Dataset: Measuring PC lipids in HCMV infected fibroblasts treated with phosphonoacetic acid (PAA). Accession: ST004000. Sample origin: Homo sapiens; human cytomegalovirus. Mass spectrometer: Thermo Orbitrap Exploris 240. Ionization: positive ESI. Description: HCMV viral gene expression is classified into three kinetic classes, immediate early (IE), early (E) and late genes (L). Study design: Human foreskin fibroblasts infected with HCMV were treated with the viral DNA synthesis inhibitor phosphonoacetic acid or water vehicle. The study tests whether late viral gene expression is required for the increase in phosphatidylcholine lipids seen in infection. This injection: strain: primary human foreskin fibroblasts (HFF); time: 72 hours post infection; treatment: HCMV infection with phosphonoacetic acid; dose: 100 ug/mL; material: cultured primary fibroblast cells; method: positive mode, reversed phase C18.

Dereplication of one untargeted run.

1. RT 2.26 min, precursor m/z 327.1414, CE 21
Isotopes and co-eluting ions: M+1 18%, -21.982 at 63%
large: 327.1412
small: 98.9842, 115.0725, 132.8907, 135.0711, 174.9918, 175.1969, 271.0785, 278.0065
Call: Unknown.

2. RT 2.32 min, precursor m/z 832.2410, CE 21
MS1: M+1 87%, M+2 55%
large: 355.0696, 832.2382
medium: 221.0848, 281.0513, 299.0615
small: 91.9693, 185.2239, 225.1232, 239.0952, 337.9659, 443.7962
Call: Unassigned.

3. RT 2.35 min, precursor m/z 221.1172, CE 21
large: 221.1173 [precursor]
medium: 137.0961 [C9H13O+ loss of C4H4O2]
small: 165.0548 [C9H9O3+ loss of C4H8], 176.1482, 190.1274, 203.1069 [C13H15O2+ loss of H2O], 203.1794
Call: The ion is C13H17O3+.

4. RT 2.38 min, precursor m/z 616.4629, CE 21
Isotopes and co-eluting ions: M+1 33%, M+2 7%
large: 616.4626 [precursor]
medium: 117.0909 [C6H13O2+], 175.1327 [C9H19O3+], 599.4356 [C30H63O11+ loss of NH3]
small: 99.0804 [C6H11O+], 115.0752 [C6H11O2+], 138.0787, 181.9901, 221.7693, 233.1745 [C12H25O4+], 246.3077, 301.1044, 361.1450, 479.8101
Call: PPG (10), CC(O)COC(C)COC(C)COC(C)COC(C)COC(C)COC(C)COC(C)COC(C)COC(C)CO or a close isomer (C30H62O11, [M+NH4]+). Likely class: Organooxygen compounds.
Candidates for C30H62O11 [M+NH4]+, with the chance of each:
  PPG (10), CC(O)COC(C)COC(C)COC(C)COC(C)COC(C)COC(C)COC(C)COC(C)COC(C)CO, p=46%
  CC(O)COC(C)COC(C)COC(C)COC(C)COCC(C)OCC(C)OCC(C)OCC(C)OCC(C)O, p=10%
  not listed, p=44%

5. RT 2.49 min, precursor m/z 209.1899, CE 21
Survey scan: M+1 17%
large: 209.1900 [precursor]
small: 57.0700 [C4H9+], 59.0493 [C3H7O+], 83.0857 [C6H11+], 85.0649 [C5H9O+], 95.0856 [C7H11+], 109.1009 [C8H13+], 125.0961 [C8H13O+ loss of C6H12], 135.1169 [C10H15+ loss of C4H10O], 151.1483 [C11H19+ loss of C3H6O], 153.1273 [C10H17O+ loss of C4H8], 167.1432 [C11H19O+ loss of C3H6], 191.1796 [C14H23+ loss of H2O], 202.0777
Call: The ion is C14H25O+.
Candidates, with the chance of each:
  2,4,7,9-Tetramethyl-5-decyne-4,7-diol, CC(C)CC(C)(O)C#CC(C)(O)CC(C)C as [M+H-H2O]+, p=30%
  1,3a,7,7,7a-pentamethyl-3,4,5,6-tetrahydro-1H-inden-2-one, CC1C(=O)CC2(C)CCCC(C)(C)C12C as [M+H]+, p=6%
  2-hexyl-4,4-dimethylcyclohex-2-en-1-one, CCCCCCC1=CC(C)(C)CCC1=O as [M+H]+, p=3%
  3-hexyl-5,5-dimethylcyclohex-2-en-1-one, CCCCCCC1=CC(=O)CC(C)(C)C1 as [M+H]+, p=3%
  not listed, p=58%

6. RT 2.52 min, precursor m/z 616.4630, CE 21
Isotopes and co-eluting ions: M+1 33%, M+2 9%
large: 117.0909 [C6H13O2+], 616.4623 [precursor]
medium: 175.1328 [C9H19O3+], 599.4371 [C30H63O11+ loss of NH3]
small: 75.9436, 87.9618, 88.0993, 115.0751 [C6H11O2+], 157.1222 [C9H17O2+], 177.0741, 233.1742 [C12H25O4+]
Call: PPG (10), CC(O)COC(C)COC(C)COC(C)COC(C)COC(C)COC(C)COC(C)COC(C)COC(C)CO or a close isomer (C30H62O11, [M+NH4]+). Likely class: Organooxygen compounds.
Candidates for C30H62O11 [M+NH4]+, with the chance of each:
  PPG (10), CC(O)COC(C)COC(C)COC(C)COC(C)COC(C)COC(C)COC(C)COC(C)COC(C)CO, p=46%
  CC(O)COC(C)COC(C)COC(C)COC(C)COCC(C)OCC(C)OCC(C)OCC(C)OCC(C)O, p=10%
  not listed, p=44%

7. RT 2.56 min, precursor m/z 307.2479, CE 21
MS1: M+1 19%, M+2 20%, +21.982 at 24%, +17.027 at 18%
large: 59.0491 [C3H7O+], 80.9478, 307.2462 [precursor]
medium: 85.0798, 99.1040, 112.9995, 115.1114 [C7H15O+], 173.1536 [C10H21O2+], 265.1600, 288.8510
Call: C16H35O5+; most likely C16H34O5 as [M+H]+. No structure assigned. Likely class: Organooxygen compounds.
Candidates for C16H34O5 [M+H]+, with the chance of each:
  3-[3-[3-(3-butoxypropoxy)propoxy]propoxy]propan-1-ol, CCCCOCCCOCCCOCCCOCCCO, p=34%
  CCCCOCC(C)OCC(C)OCC(C)OCC(C)O, p=25%
  2-[2-[2-(2-butoxypropoxy)propoxy]propoxy]propan-1-ol, CCCCOC(C)COC(C)COC(C)COC(C)CO, p=6%
  not listed, p=35%

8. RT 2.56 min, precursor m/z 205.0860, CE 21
large: 149.0237 [C8H5O3+ loss of C4H8]
medium: 61.9705, 62.9477, 84.9597, 106.8963
Call: The ion is C12H13O3+.
Candidates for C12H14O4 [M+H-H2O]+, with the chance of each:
  Monobutyl phthalate, CCCCOC(=O)c1ccccc1C(=O)O, p=10%
  not listed, p=90%

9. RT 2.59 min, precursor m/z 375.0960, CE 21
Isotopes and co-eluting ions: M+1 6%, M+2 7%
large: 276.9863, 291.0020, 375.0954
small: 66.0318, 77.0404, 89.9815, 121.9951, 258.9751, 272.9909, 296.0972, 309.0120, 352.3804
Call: No annotation.

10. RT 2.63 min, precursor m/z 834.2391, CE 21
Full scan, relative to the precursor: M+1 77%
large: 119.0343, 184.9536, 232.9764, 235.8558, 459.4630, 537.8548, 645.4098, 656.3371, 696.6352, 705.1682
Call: Unassigned.

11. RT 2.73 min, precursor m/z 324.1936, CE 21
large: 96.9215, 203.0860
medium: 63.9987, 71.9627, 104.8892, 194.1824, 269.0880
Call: No annotation.

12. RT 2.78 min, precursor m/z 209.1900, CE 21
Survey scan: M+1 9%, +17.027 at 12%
large: 209.1899 [precursor]
small: 57.0699 [C4H9+], 83.0855 [C6H11+], 89.1151, 95.0855 [C7H11+], 109.1009 [C8H13+], 111.0805 [C7H11O+ loss of C7H14], 125.0962 [C8H13O+ loss of C6H12], 135.1170 [C10H15+ loss of C4H10O], 151.1477 [C11H19+ loss of C3H6O], 153.1275 [C10H17O+ loss of C4H8], 191.1792 [C14H23+ loss of H2O]
Call: The ion is C14H25O+.

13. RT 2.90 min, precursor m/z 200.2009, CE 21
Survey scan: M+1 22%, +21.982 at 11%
large: 200.2009 [precursor]
medium: 140.1433 [C9H18N+ loss of C3H8O]
small: 46.0102, 74.0964 [C4H12N+], 86.0909
Call: The ion is C12H26NO+.

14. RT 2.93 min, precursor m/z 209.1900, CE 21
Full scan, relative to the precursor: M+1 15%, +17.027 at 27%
large: 209.1899 [precursor]
small: 51.0621, 73.0945, 83.0857 [C6H11+], 95.0856 [C7H11+], 109.1012 [C8H13+], 121.1014 [C9H13+ loss of C5H12O], 125.0960 [C8H13O+ loss of C6H12], 135.0807, 135.1168 [C10H15+ loss of C4H10O], 149.0231, 153.1275 [C10H17O+ loss of C4H8], 175.9291, 191.1799 [C14H23+ loss of H2O]
Call: The ion is C14H25O+.

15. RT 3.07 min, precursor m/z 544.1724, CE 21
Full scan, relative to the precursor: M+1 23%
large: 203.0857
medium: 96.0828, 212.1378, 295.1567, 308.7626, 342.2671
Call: Unassigned.

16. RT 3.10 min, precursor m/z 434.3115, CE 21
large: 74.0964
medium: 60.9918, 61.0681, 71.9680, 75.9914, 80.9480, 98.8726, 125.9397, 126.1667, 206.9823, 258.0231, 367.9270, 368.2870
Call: No annotation.

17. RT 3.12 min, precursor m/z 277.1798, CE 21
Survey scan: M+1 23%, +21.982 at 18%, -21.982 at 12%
large: 277.1798 [precursor]
small: 148.1837, 149.1338, 194.0330, 221.1178 [C13H17O3+ loss of C4H8], 235.1699 [C15H23O2+ loss of C2H2O]
Call: The ion is C17H25O3+.

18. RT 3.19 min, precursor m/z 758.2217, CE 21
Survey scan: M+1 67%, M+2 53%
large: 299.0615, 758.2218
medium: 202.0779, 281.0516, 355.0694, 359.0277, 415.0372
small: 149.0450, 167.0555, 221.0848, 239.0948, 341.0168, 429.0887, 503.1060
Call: Unassigned.

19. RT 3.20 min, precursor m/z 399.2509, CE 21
large: 199.0730 [C6H16O5P+], 299.1617 [C12H28O6P+], 399.2498 [precursor]
medium: 57.0699 [C4H9+], 65.0539, 70.9765, 96.0574, 101.0963 [C6H13O+], 134.1086 [C10H14+•], 139.9972, 203.0850
Call: C18H39O7P, seen as [M+H]+; assigned to Tri(butoxyethyl)phosphate, CCCCOCCOP(=O)(OCCOCCCC)OCCOCCCC. Likely class: Organic phosphoric acids and derivatives.
Candidates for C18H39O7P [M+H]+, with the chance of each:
  Tri(butoxyethyl)phosphate, CCCCOCCOP(=O)(OCCOCCCC)OCCOCCCC, p=98%
  not listed, p=2%

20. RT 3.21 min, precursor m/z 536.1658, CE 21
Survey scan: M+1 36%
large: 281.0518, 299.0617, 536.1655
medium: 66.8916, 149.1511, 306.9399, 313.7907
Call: No annotation.
